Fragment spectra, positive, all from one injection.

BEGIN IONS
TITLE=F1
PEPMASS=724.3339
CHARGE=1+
724.3373 64 precursor
562.2841 21 C22H40N7O10+
360.2079 7
359.2044 100 C14H27N6O5+
342.1779 8 C14H24N5O5+
341.1938 8 C14H25N6O4+
262.1511 49 C9H20N5O4+
244.1406 29 C9H18N5O3+
227.1143 78 C9H15N4O3+
209.1037 9 C9H13N4O2+
204.0870 19 C8H14NO5+
186.0764 30 C8H12NO4+
168.0658 10 C8H10NO3+
144.0657 33 C6H10NO3+
138.0551 35 C7H8NO2+
126.0551 51 C6H8NO2+
116.0708 33 C5H10NO2+
115.0868 8 C5H11N2O+
96.0445 6 C5H6NO+
84.0446 14 C4H6NO+
70.0655 13 C4H8N+
60.0449 23 C2H6NO+
END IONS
Ion C28H50N7O15+, likely [M+H]+ of C28H49N7O15; structure open. Confidence 0.94. Elutes at 56 s.

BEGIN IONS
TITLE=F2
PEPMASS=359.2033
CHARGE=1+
359.2042 100 precursor
262.1509 42 C9H20N5O4+ (loss of C5H7NO)
255.1452 4 C11H19N4O3+
244.1405 20 C9H18N5O3+
228.1174 3
227.1142 61 C9H15N4O3+
209.1035 10 C9H13N4O2+
202.1187 2
185.0923 7 C8H13N2O3+
175.1192 3 C6H15N4O2+
158.0926 3 C6H12N3O2+
157.0974 3 C7H13N2O2+
138.0663 6 C6H8N3O+
116.0707 33 C5H10NO2+
115.0867 11 C5H11N2O+
113.0710 6 C5H9N2O+
112.0870 5 C5H10N3+
105.0659 3 C3H9N2O2+
95.0604 3 C5H7N2+
70.0655 22 C4H8N+
60.0561 4
60.0449 16 C2H6NO+
END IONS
Ion C14H27N6O5+, likely [M+H]+ of C14H26N6O5; structure open. Class: Polypeptides. Confidence 0.98. Elutes at 57 s.
Possible structures for C14H26N6O5 [M+H]+ (probability): 0.48 Ser-Arg-Pro, NC(N)=NCCCC(NC(=O)C(N)CO)C(=O)N1CCCC1C(=O)O; 0.52 none of these

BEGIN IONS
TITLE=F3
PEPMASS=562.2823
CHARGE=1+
562.2842 100 precursor
465.2310 12 C17H33N6O9+ (loss of C5H7NO)
447.2202 4 C17H31N6O8+
359.2043 42 C14H27N6O5+
342.1778 5 C14H24N5O5+
341.1938 4 C14H25N6O4+
262.1510 27 C9H20N5O4+
244.1406 18 C9H18N5O3+
227.1142 47 C9H15N4O3+
209.1036 7 C9H13N4O2+
204.0870 6 C8H14NO5+
202.1188 4 C8H16N3O3+
186.0763 8 C8H12NO4+
185.0923 4 C8H13N2O3+
144.0657 14 C6H10NO3+
138.0551 15 C7H8NO2+
126.0551 21 C6H8NO2+
116.0707 24 C5H10NO2+
115.0867 6 C5H11N2O+
84.0446 5 C4H6NO+
70.0655 9 C4H8N+
60.0449 12 C2H6NO+
END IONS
Ion C22H40N7O10+, likely [M+H]+ of C22H39N7O10; structure open. Confidence 1.00. Elutes at 58 s.
Possible structures for C22H39N7O10 [M+H]+ (probability): 0.18 CC(=O)NC1C(OCC(N)C(=O)NC(CCCNC(=N)N)C(=O)N2CCCC2C(=O)O)OC(CO)C(O)C1O (in silico); 0.82 none of these

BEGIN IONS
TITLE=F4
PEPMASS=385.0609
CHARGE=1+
251.0031 1
241.0188 1
225.0241 2
223.0084 2
193.0345 2
182.9770 3
175.0240 8 C6H7O6+
158.0167 1
157.0134 43 C6H5O5+
148.0323 1
147.0289 47 C5H7O5+
139.0027 26
130.0217 3
129.0183 100 C5H5O4+
116.9663 2
115.0027 2
111.0078 4 C5H3O3+
87.0079 1
68.9975 5 C3HO2+
END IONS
The ion is C12H17O14+. Class: Carboxylic acids and derivatives. Confidence 1.00. Elutes at 63 s.

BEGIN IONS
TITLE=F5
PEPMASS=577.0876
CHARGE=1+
448.3509 3
447.3475 11
193.0346 15 C6H9O7+
175.0240 10 C6H7O6+
157.0135 42 C6H5O5+
148.0323 3
147.0290 100 C5H7O5+
139.0028 12
130.0217 2
129.0184 88 C5H5O4+
115.0028 1
111.0078 3
68.9975 2
END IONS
Level 4: C18H25O21+. Elutes at 65 s.

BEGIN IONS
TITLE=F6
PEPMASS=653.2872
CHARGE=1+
562.4114 2
447.3476 2
367.1435 2
366.1401 25 C14H24NO10+
288.1553 20 C12H22N3O5+
204.0870 40 C8H14NO5+
187.1079 3
186.0763 18 C8H12NO4+
173.0924 11 C7H13N2O3+
168.0658 4 C8H10NO3+
145.0974 12 C6H13N2O2+
144.0657 10 C6H10NO3+
138.0551 11 C7H8NO2+
137.0460 4
127.0584 2
126.0551 75 C6H8NO2+
117.0741 2
116.0707 100 C5H10NO2+
96.0445 2
84.0446 17 C4H6NO+
70.0655 4 C4H8N+
60.0449 3
END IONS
Ion C26H45N4O15+, likely [M+H]+ of C26H44N4O15; structure open. Class: Polypeptides. Confidence 0.97. Elutes at 68 s.
Possible structures for C26H44N4O15 [M+H]+ (probability): 0.18 CC(=O)NC1C(OC(C)C(N)C(=O)NC(C)C(=O)N2CCCC2C(=O)O)OC(CO)C(O)C1OC1OC(CO)C(O)C(O)C1O (in silico); 0.82 none of these

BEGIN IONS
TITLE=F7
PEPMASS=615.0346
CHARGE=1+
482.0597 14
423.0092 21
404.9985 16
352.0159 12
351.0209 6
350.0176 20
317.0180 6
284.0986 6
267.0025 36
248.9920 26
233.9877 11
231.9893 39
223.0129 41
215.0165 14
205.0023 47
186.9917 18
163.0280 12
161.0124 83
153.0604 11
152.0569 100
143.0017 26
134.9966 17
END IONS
No confident match or formula. Elutes at 68 s.

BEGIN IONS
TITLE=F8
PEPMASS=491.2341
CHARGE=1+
346.1216 5
288.1553 11 C12H22N3O5+
265.0946 3
249.0986 2
221.1038 3
204.0870 8 C8H14NO5+
187.1080 3
186.0764 6 C8H12NO4+
173.0924 13 C7H13N2O3+
168.0658 2
159.0280 2
145.0974 14 C6H13N2O2+
144.0658 5 C6H10NO3+
138.0552 4
126.0552 30 C6H8NO2+
117.0741 3
116.0708 100 C5H10NO2+
110.0714 2
84.0446 10 C4H6NO+
74.0604 2
70.0655 9 C4H8N+
60.0449 2
END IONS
Ion C20H35N4O10+, likely [M+H]+ of C20H34N4O10; structure open. Class: Carboxylic acids and derivatives. Confidence 1.00. Elutes at 71 s.
Possible structures for C20H34N4O10 [M+H]+ (probability): 0.18 CC(=O)NC1C(OC(C)C(N)C(=O)NC(C)C(=O)N2CCCC2C(=O)O)OC(CO)C(O)C1O (in silico); 0.82 none of these

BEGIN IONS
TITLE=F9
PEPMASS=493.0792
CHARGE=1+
493.0807 100 precursor
475.0701 5 C16H20NaO15+ (loss of H2O)
433.0594 3 C14H18NaO14+ (loss of C2H4O2)
431.0802 2 C15H20NaO13+ (loss of CH2O3)
403.0854 13 C14H20NaO12+ (loss of C2H2O4)
389.0696 2 C13H18NaO12+
343.0641 2 C12H16NaO10+
319.0638 37 C10H16NaO10+
301.0528 7 C10H14NaO9+
283.0424 3 C10H12NaO8+
243.0501 3 C10H11O7+
239.0529 5 C9H12NaO6+
229.0686 3 C8H14NaO6+
215.0166 22 C6H8NaO7+
211.0580 5 C8H12NaO5+
169.0474 10 C6H10NaO4+
169.0110 4 C5H6NaO5+
157.0134 2 C6H5O5+
154.9953 2 C4H4NaO5+
129.0184 6 C5H5O4+
87.0442 5 C4H7O2+
69.0339 5 C4H5O+
END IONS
Ion C16H22NaO16+, likely [M+Na]+ of C16H22O16; structure open. Class: Carboxylic acids and derivatives. Confidence 0.98. Elutes at 78 s.
Possible structures for C16H22O16 [M+Na]+ (probability): 0.18 O=C(O)CC(O)(CC(=O)OCC(O)C(O)COC(=O)CC(O)(CC(=O)O)C(=O)O)C(=O)O (in silico); 0.03 O=C(O)CC(O)(CC(=O)OCC(O)C(CO)OC(=O)CC(O)(CC(=O)O)C(=O)O)C(=O)O (in silico); 0.79 none of these

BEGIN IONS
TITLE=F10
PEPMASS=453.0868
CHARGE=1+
448.3507 5
447.3476 17
371.0617 4 C15H15O11+ (loss of CH6O4)
278.9668 4
261.0606 44 C10H13O8+
243.0502 37 C10H11O7+
233.0659 8 C9H13O7+
225.0399 6 C10H9O6+
215.0554 34 C9H11O6+
197.0448 14 C9H9O5+
157.0135 24 C6H5O5+
155.0341 21 C7H7O4+
147.0290 17 C5H7O5+
139.0028 15
129.0548 3
129.0184 100 C5H5O4+
115.0392 15 C5H7O3+
111.0079 13 C5H3O3+
105.0548 6 C4H9O3+
87.0443 53 C4H7O2+
69.0339 88 C4H5O+
68.9975 5 C3HO2+
END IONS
Ion formula probably C16H21O15+. Confidence 0.81. Elutes at 79 s.

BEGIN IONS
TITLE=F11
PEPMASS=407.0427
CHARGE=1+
329.0504 1
279.0710 1
261.0605 6
243.0501 2
233.0658 2
216.0200 4
215.0553 9
215.0165 100 C12H7O2S+
197.0447 5 C9H9O5+
173.0447 1
157.0134 2
155.0341 12 C7H7O4+
147.0290 3
145.0348 1
139.0028 2
129.0184 26 C5H5O4+
115.0391 2
111.0078 3
105.0547 1
87.0442 10 C4H7O2+
69.0339 16 C4H5O+
68.9975 2
END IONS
Precursor ion composition C18H15O9S+; no structure assigned. Elutes at 81 s.

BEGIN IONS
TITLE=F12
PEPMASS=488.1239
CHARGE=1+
453.0884 13 C16H21O15+ (loss of H2O + NH3)
447.3474 20
435.0777 10 C16H19O14+ (loss of 2 H2O + NH3)
417.0670 7 C16H17O13+ (loss of H9NO3)
407.0827 22 C15H19O13+ (loss of CH7NO3)
389.0721 13 C15H17O12+ (loss of CH9NO4)
279.0710 23 C10H15O9+
261.0605 100 C10H13O8+
243.0502 65 C10H11O7+
233.0659 12 C9H13O7+
215.0553 57 C9H11O6+
197.0446 10 C9H9O5+
157.0135 24 C6H5O5+
155.0341 24 C7H7O4+
147.0289 29 C5H7O5+
139.0028 10
129.0547 6 C6H9O3+
129.0184 92 C5H5O4+
115.0391 16 C5H7O3+
105.0548 14 C4H9O3+
87.0442 52 C4H7O2+
69.0339 59 C4H5O+
END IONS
The ion is C16H26NO16+. Class: Carboxylic acids and derivatives. Confidence 0.99. Elutes at 81 s.

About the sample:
Source: Micrurus mosquitensis
MS platform: Q Exactive
Preparation in this study: Venom analysed by top-down LC-MS/MS on a Q Exactive, either native or after disulfide reduction.
Run details: treatment: native (no reduction); material: venom
Project: Micrurus Top-down Venom Proteomics
